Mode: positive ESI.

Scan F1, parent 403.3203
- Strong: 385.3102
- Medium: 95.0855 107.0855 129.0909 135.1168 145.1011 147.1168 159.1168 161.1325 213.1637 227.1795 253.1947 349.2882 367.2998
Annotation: The ion is C26H43O3+. Likely class: Steroids and steroid derivatives. Observed at 287 s.
Assigned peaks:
385.3102 C26H41O2+ (H2O lost)
367.2998 C26H39O+ (2 H2O lost)
349.2882 C26H37+ (3 H2O lost)
227.1795 C17H23+ (C9H20O3 lost)
213.1637 C16H21+ (C10H22O3 lost)
161.1325 C12H17+
159.1168 C12H15+
147.1168 C11H15+
145.1011 C11H13+
135.1168 C10H15+
129.0909 C7H13O2+
107.0855 C8H11+
95.0855 C7H11+

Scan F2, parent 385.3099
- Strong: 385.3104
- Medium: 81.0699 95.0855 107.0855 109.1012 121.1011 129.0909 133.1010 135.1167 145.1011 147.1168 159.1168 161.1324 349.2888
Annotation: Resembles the [M+H-H2O]+ spectrum of 24-oxocholesterol (LMST01010133) (CC(C)C(=O)CCC(C)C1CCC2C3CC=C4CC(O)CCC4(C)C3CCC12C, m/z 383.3308); the precursor differs by +O -CH2. (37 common, 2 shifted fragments) That gives C26H41O2+. Treat the relationship as a lead only. May be an in-source fragment of F1. Observed at 288 s.
Assigned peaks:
385.3104 precursor
161.1324 C12H17+
159.1168 C12H15+
147.1168 C11H15+
145.1011 C11H13+
135.1167 C10H15+
129.0909 C7H13O2+
121.1011 C9H13+
109.1012 C8H13+
107.0855 C8H11+
95.0855 C7H11+
81.0699 C6H9+

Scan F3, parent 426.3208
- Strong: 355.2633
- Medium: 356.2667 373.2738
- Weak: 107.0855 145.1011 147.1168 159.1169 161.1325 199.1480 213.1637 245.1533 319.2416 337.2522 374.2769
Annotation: Putatively cholic acid (C24H40O5, [M+NH4]+): C1CC(O)CC2CC(O)C3C(CC(O)C4(C)C(C(C)CCC(=O)O)CCC34)C12C. Observed at 292 s.
Assigned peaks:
373.2738 C24H37O3+ (2 H2O + NH3 lost)
355.2633 C24H35O2+ (H9NO3 lost)
337.2522 C24H33O+ (H11NO4 lost)
213.1637 C16H21+
199.1480 C15H19+
161.1325 C12H17+
159.1169 C12H15+
147.1168 C11H15+
145.1011 C11H13+
107.0855 C8H11+

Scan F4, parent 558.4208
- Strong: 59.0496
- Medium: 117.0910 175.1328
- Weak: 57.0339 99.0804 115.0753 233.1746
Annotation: PPG (9), CC(O)COC(C)COC(C)COC(C)COC(C)COC(C)COC(C)COC(C)COC(C)CO; C27H56O10, [M+NH4]+. No standard was run. Likely class: Organooxygen compounds. Observed at 290 s.
Assigned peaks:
233.1746 C12H25O4+
175.1328 C9H19O3+
117.0910 C6H13O2+
115.0753 C6H11O2+
59.0496 C3H7O+
57.0339 C3H5O+
Possible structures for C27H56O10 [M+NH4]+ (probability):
0.97 PPG (9), CC(O)COC(C)COC(C)COC(C)COC(C)COC(C)COC(C)COC(C)COC(C)CO
0.03 something else

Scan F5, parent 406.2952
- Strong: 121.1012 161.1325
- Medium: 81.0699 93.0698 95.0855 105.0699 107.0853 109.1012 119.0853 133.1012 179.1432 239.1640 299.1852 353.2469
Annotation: The ion is C24H40NO4+. Observed at 290 s.
Assigned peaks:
353.2469 C24H33O2+ (2 H2O + NH3 lost)
239.1640 C14H23O3+ (C10H17NO lost)
179.1432 C12H19O+
161.1325 C12H17+
121.1012 C9H13+
119.0853 C9H11+
109.1012 C8H13+
107.0853 C8H11+
105.0699 C8H9+
95.0855 C7H11+
93.0698 C7H9+
81.0699 C6H9+

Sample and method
Organism or sample type: Homo sapiens
Instrument: Q Exactive
Study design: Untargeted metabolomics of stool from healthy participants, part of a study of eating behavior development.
Method: C18 RP-UHPLC, Q Exactive, positive mode
Material: stool
Clinical group: healthy
Extract: ethanol-water (9:1)
Dataset: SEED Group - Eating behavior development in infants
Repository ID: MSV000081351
